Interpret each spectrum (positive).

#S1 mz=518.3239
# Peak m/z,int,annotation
86.0978,8,
104.1067,11,C5H14NO+
115.9551,5,
124.9977,16,
131.0833,6,
149.1034,4,
152.0725,6,
163.0095,7,
163.1061,3,
175.1473,4,C13H19+
184.0728,100,C5H15NO4P+
185.0754,11,
188.1514,4,
226.1237,4,
237.0565,4,
240.1369,4,
241.1654,4,
297.0901,5,
305.2527,5,
321.1101,4,
326.0649,8,
331.3698,6,
345.2186,6,C18H34O4P+
365.1161,4,
370.1723,5,
395.2350,7,
397.8315,4,
407.1451,5,
429.2155,5,
433.2062,4,
449.7014,4,
459.2645,6,
508.0063,6,
512.7679,5,
516.3779,4,
518.3246,72,C26H49NO7P+ (precursor)
-> lysophosphatidylcholine; LPC 18:3; C26H48NO7P; [M+H]+. It comes off at 329 s.

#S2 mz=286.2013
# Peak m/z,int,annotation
85.0277,27,C4H5O2+
97.1010,2,C7H13+
144.1018,2,C7H14NO2+
227.1278,9,C12H19O4+ loss of C3H9N
228.1319,1,
286.2017,100,C15H28NO4+ (precursor)
-> The ion is C15H28NO4+. It comes off at 183 s.

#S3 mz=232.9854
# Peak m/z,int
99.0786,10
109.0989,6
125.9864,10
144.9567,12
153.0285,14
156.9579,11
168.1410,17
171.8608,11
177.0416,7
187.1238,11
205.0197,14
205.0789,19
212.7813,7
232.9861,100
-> Not annotated. It comes off at 112 s.

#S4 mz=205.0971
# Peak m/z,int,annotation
118.0645,12,C8H8N+ loss of C3H5NO2
132.0799,5,C9H10N+ loss of C2H3NO2
143.0730,4,
144.0793,10,
146.0593,36,C9H8NO+ loss of C2H5NO
147.0645,4,
159.0910,8,C10H11N2+ loss of CH2O2
170.0588,7,C11H8NO+ loss of H2O + NH3
188.0704,100,C11H10NO2+ loss of NH3
189.0732,10,
205.0966,15,C11H13N2O2+ (precursor)
-> [M+H]+ of Tryptophan (C11H12N2O2); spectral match. NC(Cc1c[nH]c2ccccc12)C(=O)O Could also be O=C(O)CNCc1c[nH]c2ccccc12. It comes off at 80 s.

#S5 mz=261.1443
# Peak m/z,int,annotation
84.0437,17,C4H6NO+
86.0958,34,C5H12N+
130.0498,5,C5H8NO3+
132.1014,64,C6H14NO2+
133.1040,4,
142.0513,3,
198.1118,6,C10H16NO3+ loss of CH5NO2
244.1188,15,
261.1442,100,C11H21N2O5+ (precursor)
-> gamma-Glutamylleucine, C11H20N2O5, [M+H]+, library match (level 2). SMILES CC(C)CC(N=C(O)CCC(N)C(=O)O)C(=O)O No standard was run, so an isomer is possible. It comes off at 96 s.

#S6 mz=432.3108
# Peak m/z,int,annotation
107.0840,7,
121.1019,4,
147.1179,11,
152.1112,4,
173.1006,3,
177.1011,3,
187.1509,5,
199.1512,3,
201.1275,4,
203.1427,4,
212.1496,4,
213.1630,4,C16H21+
215.1798,5,C16H23+
216.1819,4,
229.1665,3,
230.1633,4,
241.1839,3,
243.1696,4,
257.1928,4,
278.1740,3,
297.2540,8,
298.2308,4,
321.2564,7,C24H33+
322.2623,7,
339.2689,8,
340.2758,9,
414.3003,100,C26H40NO3+ loss of H2O
415.3065,38,
416.3140,6,
432.3096,25,C26H42NO4+ (precursor)
-> The ion is C26H42NO4+. It comes off at 339 s.

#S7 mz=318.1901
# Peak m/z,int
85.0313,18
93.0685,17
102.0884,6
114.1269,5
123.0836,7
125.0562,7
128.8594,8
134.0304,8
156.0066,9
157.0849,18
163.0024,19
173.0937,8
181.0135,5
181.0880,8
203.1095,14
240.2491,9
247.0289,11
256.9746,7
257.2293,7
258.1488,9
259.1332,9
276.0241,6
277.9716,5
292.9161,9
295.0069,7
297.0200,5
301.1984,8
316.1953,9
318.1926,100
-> Unassigned. It comes off at 112 s.

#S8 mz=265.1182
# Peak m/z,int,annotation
84.0452,15,
91.0532,10,C7H7+ benzyl/tropylium
129.0667,15,
130.0490,100,C5H8NO3+ (piece *C(CCC(N)=O)C(=O)O)
131.0527,7,
136.0748,10,C8H10NO+ (piece *NC(=O)Cc1ccccc1)
147.0760,10,C5H11N2O3+ (piece *NC(CCC(N)=O)C(=O)O)
219.1121,4,C12H15N2O2+ loss of CH2O2
247.1054,6,
248.0908,12,C13H14NO4+ loss of NH3
265.1193,22,C13H17N2O4+ (precursor)
-> Phenylacetylglutamine, NC(=O)CCC(NC(=O)Cc1ccccc1)C(=O)O; C13H16N2O4, [M+H]+. No standard was run. Class: Carboxylic acids and derivatives. It comes off at 103 s.
Structure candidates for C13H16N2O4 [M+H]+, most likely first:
Phenylacetylglutamine, NC(=O)CCC(NC(=O)Cc1ccccc1)C(=O)O: 0.95
none of these: 0.05

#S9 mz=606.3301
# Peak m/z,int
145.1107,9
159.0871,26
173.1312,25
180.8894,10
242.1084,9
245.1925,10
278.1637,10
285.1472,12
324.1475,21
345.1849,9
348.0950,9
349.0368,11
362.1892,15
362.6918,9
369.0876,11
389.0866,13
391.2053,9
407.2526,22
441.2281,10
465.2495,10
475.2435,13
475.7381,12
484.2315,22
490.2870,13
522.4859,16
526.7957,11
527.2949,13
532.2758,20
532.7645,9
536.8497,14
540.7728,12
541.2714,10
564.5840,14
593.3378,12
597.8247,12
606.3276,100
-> No annotation. It comes off at 172 s.

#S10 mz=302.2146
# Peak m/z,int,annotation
81.0692,21,C6H9+
83.0841,13,
85.0642,5,C5H9O+
91.0532,12,C7H7+
95.0851,23,C7H11+
97.0659,5,
97.1009,14,C7H13+
105.0695,4,C8H9+
107.0841,7,
109.1011,32,C8H13+
117.0711,5,
119.0854,14,C9H11+
120.0938,4,
121.1027,4,
123.0801,9,C8H11O+
123.1145,9,
133.1033,16,C7H17S+
147.1211,5,
149.1325,8,C11H17+
151.1158,4,
155.1071,7,C9H15O2+
161.1353,6,C9H21S+
164.1468,9,
165.1234,8,
165.1636,100,C12H21+
166.1666,5,
189.1642,54,C14H21+
190.1700,5,
207.1749,69,C14H23O+ loss of C2H9NOS
208.1765,20,
225.1850,9,C14H25O2+ loss of C2H7NS
285.1880,98,C16H29O2S+ loss of NH3
286.1614,4,
286.1930,13,
287.1916,5,
302.2166,33,C16H32NO2S+ (precursor)
-> The ion is C16H32NO2S+. It comes off at 335 s.

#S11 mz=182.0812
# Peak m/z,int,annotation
91.0527,6,
119.0488,19,C8H7O+ loss of CH5NO2
123.0439,36,C7H7O2+ loss of C2H5NO
124.0475,5,
136.0753,100,C8H10NO+ loss of CH2O2
137.0786,12,
141.9576,9,
147.0448,11,
159.9703,9,
165.0543,84,C9H9O3+ loss of NH3
166.0602,4,
182.0808,64,C9H12NO3+ (precursor)
-> [M+H]+ of Tyrosine (C9H11NO3); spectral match. NC(Cc1ccc(O)cc1)C(=O)O. Compound class: Organic acids and derivatives / Carboxylic acids and derivatives. It comes off at 28 s.

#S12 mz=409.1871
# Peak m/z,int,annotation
115.0547,5,C9H7+
118.0636,8,
144.0806,5,C10H10N+
146.0602,29,C9H8NO+
159.0892,4,
170.0589,4,C11H8NO+
188.0699,100,C11H10NO2+
189.0742,15,
205.0965,82,C11H13N2O2+
206.0991,12,
-> The ion is C22H25N4O4+. Class: Indoles and derivatives. It comes off at 90 s.

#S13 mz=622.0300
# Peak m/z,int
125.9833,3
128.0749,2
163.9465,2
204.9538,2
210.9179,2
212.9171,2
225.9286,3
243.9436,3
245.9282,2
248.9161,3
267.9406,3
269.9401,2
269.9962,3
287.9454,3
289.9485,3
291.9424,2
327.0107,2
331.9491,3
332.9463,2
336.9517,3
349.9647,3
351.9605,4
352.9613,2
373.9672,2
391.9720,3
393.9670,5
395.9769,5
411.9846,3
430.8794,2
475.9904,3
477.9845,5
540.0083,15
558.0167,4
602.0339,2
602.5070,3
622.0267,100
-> No confident match or formula. It comes off at 127 s.

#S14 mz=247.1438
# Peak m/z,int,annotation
85.0274,11,C4H5O2+
86.0308,10,
118.0635,12,
123.0453,12,
123.1177,7,
125.9905,9,
131.0589,5,
132.0855,6,
143.0687,9,
146.0599,53,C9H8NO+
166.0844,5,
176.9873,10,
187.0910,8,
188.0692,100,C11H10NO2+ loss of C3H9N
189.0747,24,
199.0854,6,C12H11N2O+ loss of C2H8O
202.0825,7,
206.1460,5,
207.0186,4,
219.8349,7,
227.8387,7,
228.0674,5,
229.0954,5,
229.2905,5,
231.1274,7,
247.1440,25,C14H19N2O2+ (precursor)
-> The ion is C14H19N2O2+. It comes off at 96 s.

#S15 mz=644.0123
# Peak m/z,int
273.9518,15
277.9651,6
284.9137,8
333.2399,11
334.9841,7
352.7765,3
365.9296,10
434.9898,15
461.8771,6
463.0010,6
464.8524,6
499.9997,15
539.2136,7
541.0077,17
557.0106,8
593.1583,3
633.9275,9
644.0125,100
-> No confident match or formula. It comes off at 71 s.

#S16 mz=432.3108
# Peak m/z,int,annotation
83.0846,6,C6H11+
93.0704,7,C7H9+
116.8400,5,
121.1032,7,
123.0787,5,
129.0696,7,C10H9+
135.1167,6,C10H15+
146.1038,6,
147.1184,9,
158.0772,6,
159.1157,12,C12H15+
161.1308,14,
175.1481,21,C13H19+
177.1226,8,
197.1300,5,
199.1501,7,
201.1625,17,C15H21+
213.1619,9,
215.1894,8,
216.1869,5,
229.1584,5,C16H21O+
242.8558,6,
254.2006,12,
255.2087,12,
258.2310,7,
321.2591,10,
333.2242,5,
337.2593,7,
339.2703,10,
340.2639,7,
412.2886,14,
414.2983,100,C26H40NO3+ loss of H2O
415.3051,23,
416.3094,13,
430.2940,15,
432.3104,17,C26H42NO4+ (precursor)
-> The ion is C26H42NO4+. It comes off at 283 s.

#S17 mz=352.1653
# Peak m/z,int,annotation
86.0964,5,C5H12N+
109.0939,4,
115.0491,7,C4H7N2O2+
118.0624,4,
120.0806,82,C8H10N+
121.0851,6,
130.0719,4,
133.0618,4,
144.0804,4,C10H10N+
146.0549,6,C4H8N3O3+
147.0656,7,
165.1021,4,C9H13N2O+
175.0907,7,
188.0707,52,C11H10NO2+
189.0791,5,
194.9099,3,
205.0619,4,
205.0965,62,C11H13N2O2+
206.1009,6,
216.0950,4,
229.0759,4,
230.1513,4,
245.1961,3,
251.9924,6,
271.9453,4,
273.8248,4,
309.0454,4,
310.8819,3,
311.1254,4,
318.0964,4,
323.9157,4,
334.1530,5,
337.0726,4,
345.0106,4,
349.7995,4,
352.1650,100,C20H22N3O3+ (precursor)
-> H-phe-trp-oh, NC(Cc1ccccc1)C(=O)NC(Cc1c[nH]c2ccccc12)C(=O)O or a close isomer (C20H21N3O3, [M+H]+). Class: Carboxylic acids and derivatives. It comes off at 155 s.
Structure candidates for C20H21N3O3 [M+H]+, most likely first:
H-phe-trp-oh, NC(Cc1ccccc1)C(=O)NC(Cc1c[nH]c2ccccc12)C(=O)O: 0.46
none of these: 0.54

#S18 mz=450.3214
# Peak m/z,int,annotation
158.0802,3,C7H12NO3+
159.1170,4,
161.1325,4,C12H17+
211.1485,5,C16H19+
229.1941,3,C17H25+
239.1794,3,C18H23+
321.2599,7,
322.2614,3,
339.2674,13,C24H35O+
340.2733,6,
414.2996,100,C26H40NO3+ loss of 2 H2O
415.3037,38,
416.3065,6,
432.3106,21,C26H42NO4+ loss of H2O
433.3108,5,
450.3250,7,C26H44NO5+ (precursor)
-> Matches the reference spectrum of Glycoursodeoxycholic acid. Formula C26H43NO5, ion [M+H]+, structure CC(CCC(=O)NCC(=O)O)C1CCC2C3C(O)CC4CC(O)CCC4(C)C3CCC12C. The isomer Glycohyodeoxycholic acid (CC(CCC(=O)NCC(=O)O)C1CCC2C3CC(O)C4CC(O)CCC4(C)C3CCC12C) fits about as well. It comes off at 340 s.

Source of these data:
Species: Homo sapiens
MS platform: maXis 4G
Preparation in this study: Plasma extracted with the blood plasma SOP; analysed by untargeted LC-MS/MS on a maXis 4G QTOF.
Clinical group: liver cirrhosis
Material: blood plasma
Project: Nobel twin study blood plasma
Tags: blood, serum, twins, NAFLD, Cirrhosis
